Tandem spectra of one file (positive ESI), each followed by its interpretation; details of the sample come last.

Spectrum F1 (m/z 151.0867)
m=134.0591 i=0.08 C8H8NO+ (NH3 lost); m=132.0703 i=0.06; m=108.0790 i=0.28 C7H10N+ (HNCO lost); m=107.0680 i=0.06; m=106.0648 i=0.25 C7H8N+ (CH3NO lost); m=93.0565 i=1.00; m=92.0549 i=0.06; m=91.0544 i=0.17 C7H7+ (CH4N2O lost); m=90.9413 i=0.06; m=69.9716 i=0.04; m=63.9949 i=0.03; m=57.9286 i=0.04
Annotation: Likely formula C8H10N2O ([M+H]+, ion C8H11N2O+). Likely class: Benzene and substituted derivatives. Confidence 0.98. Retention 2.7 min.
Structure candidates for C8H10N2O [M+H]+, most likely first: (4-methylphenyl)urea, Cc1ccc(NC(N)=O)cc1, p=13%; (3-methylphenyl)urea, Cc1cccc(NC(N)=O)c1, p=7%; (2-methylphenyl)urea, Cc1ccccc1NC(N)=O, p=5%; not listed, p=75%

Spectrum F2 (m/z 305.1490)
m=305.1502 i=0.21 C16H21N2O4+ (precursor); m=287.1417 i=0.32 C16H19N2O3+ (H2O lost); m=273.1233 i=0.26 C15H17N2O3+ (CH4O lost); m=259.1436 i=0.23 C15H19N2O2+ (CH2O2 lost); m=255.1201 i=0.12; m=255.1016 i=0.14; m=227.1202 i=0.52 C14H15N2O+ (C2H6O3 lost); m=201.1369 i=0.13 C13H17N2+; m=200.1282 i=0.15; m=199.1242 i=1.00 C13H15N2+; m=197.1131 i=0.13; m=172.0987 i=0.14; m=159.0910 i=0.13 C10H11N2+; m=119.0614 i=0.14 C7H7N2+
Annotation: Likely formula C16H20N2O4 ([M+H]+, ion C16H21N2O4+). Confidence 0.73. Retention 3.2 min.

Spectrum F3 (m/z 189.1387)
m=189.1401 i=0.91 C12H17N2+ (precursor); m=186.1202 i=0.04; m=160.1086 i=0.08; m=159.1002 i=0.04; m=146.0810 i=0.08; m=145.0766 i=0.20 C9H9N2+ (C3H8 lost); m=145.0342 i=0.04; m=136.0999 i=0.06; m=133.0718 i=0.20; m=132.0684 i=1.00; m=131.0605 i=0.30 C8H7N2+ (C4H10 lost); m=119.0600 i=0.16 C7H7N2+ (C5H10 lost); m=108.0455 i=0.05; m=103.0608 i=0.05
Annotation: Likely formula C12H16N2 ([M+H]+, ion C12H17N2+). Confidence 0.96. Retention 3.4 min.
Structure candidates for C12H16N2 [M+H]+, most likely first: 2-pentyl-1H-benzimidazole, CCCCCc1nc2ccccc2[nH]1, p=30%; 2-(3-methylbutyl)-1H-benzimidazole, CC(C)CCc1nc2ccccc2[nH]1, p=6%; not listed, p=64%

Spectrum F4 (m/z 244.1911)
m=226.1814 i=0.34 C13H24NO2+ (H2O lost); m=208.1690 i=0.33 C13H22NO+ (2 H2O lost); m=198.1834 i=0.39 C12H24NO+ (CH2O2 lost); m=181.1643 i=0.41; m=180.1758 i=0.77 C12H22N+ (CH2O2 + H2O lost); m=173.1337 i=0.37 C13H17+ (H9NO3 lost); m=163.1484 i=1.00 C12H19+ (CH7NO3 lost); m=145.1033 i=0.27; m=131.0851 i=0.43 C10H11+; m=121.1006 i=0.39 C9H13+; m=107.0838 i=0.41 C8H11+; m=97.0987 i=0.26; m=95.0834 i=0.37; m=91.0507 i=0.26
Annotation: Likely formula C13H25NO3 ([M+H]+, ion C13H26NO3+). Likely class: Fatty Acyls. Confidence 0.91. Retention 5.1 min.
Structure candidates for C13H25NO3 [M+H]+, most likely first: 13-amino-13-oxotridecanoic acid, NC(=O)CCCCCCCCCCCC(=O)O (in silico), p=14%; not listed, p=86%

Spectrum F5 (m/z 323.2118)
m=323.2137 i=1.00 C21H27N2O+ (precursor); m=308.1888 i=0.01; m=307.1808 i=0.04 C20H23N2O+ (CH4 lost); m=294.1634 i=0.01; m=293.1685 i=0.04; m=268.1488 i=0.03; m=267.1510 i=0.17 C17H19N2O+ (C4H8 lost); m=266.1418 i=0.04; m=265.1356 i=0.01 C17H17N2O+ (C4H10 lost); m=251.1197 i=0.03 C16H15N2O+ (C5H12 lost); m=238.1116 i=0.05; m=237.0997 i=0.02 C15H13N2O+ (C6H14 lost); m=224.0943 i=0.01; m=211.0865 i=0.02 C13H11N2O+
Annotation: Likely formula C21H26N2O ([M+H]+, ion C21H27N2O+). Confidence 0.96. Retention 5.3 min.
Structure candidates for C21H26N2O [M+H]+, most likely first: 4-(1H-benzimidazol-2-yl)-2,6-ditert-butylphenol, CC(C)(C)c1cc(-c2nc3ccccc3[nH]2)cc(C(C)(C)C)c1O, p=48%; 2-(1H-benzimidazol-2-yl)-4,6-ditert-butylphenol, CC(C)(C)c1cc(-c2nc3ccccc3[nH]2)c(O)c(C(C)(C)C)c1, p=4%; not listed, p=48%

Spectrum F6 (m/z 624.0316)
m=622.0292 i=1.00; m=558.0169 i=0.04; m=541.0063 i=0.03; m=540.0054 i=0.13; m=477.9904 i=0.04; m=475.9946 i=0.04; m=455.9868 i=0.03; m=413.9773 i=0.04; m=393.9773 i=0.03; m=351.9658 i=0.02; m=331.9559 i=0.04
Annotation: Unassigned. Retention 6.4 min.

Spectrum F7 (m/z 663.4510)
m=663.4537 i=0.18 C42H64O4P+ (precursor); m=622.0226 i=0.24; m=609.3922 i=0.10; m=608.3925 i=0.18; m=607.3885 i=0.34 C38H56O4P+ (C4H8 lost); m=552.3271 i=0.27; m=551.3254 i=0.60 C34H48O4P+; m=497.2708 i=0.08; m=496.2661 i=0.44; m=495.2656 i=1.00 C30H40O4P+; m=439.2049 i=0.51 C26H32O4P+; m=383.1392 i=0.10 C22H24O4P+; m=268.9997 i=0.14; m=186.9966 i=0.22
Annotation: C42H63O4P, [M+H]+: Tris(2,4-di-tert-butylphenyl)phosphate or an isomer (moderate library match). CC(C)(C)c1ccc(OP(=O)(Oc2ccc(C(C)(C)C)cc2C(C)(C)C)Oc2ccc(C(C)(C)C)cc2C(C)(C)C)c(C(C)(C)C)c1. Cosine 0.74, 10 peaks. Retention 9.2 min.

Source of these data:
MS platform: impact
Method: injection 20 uL
Extract: carbon solid-phase filter
Material: sea surface water
Study: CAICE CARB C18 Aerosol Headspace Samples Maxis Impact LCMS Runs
Keywords: CAICE
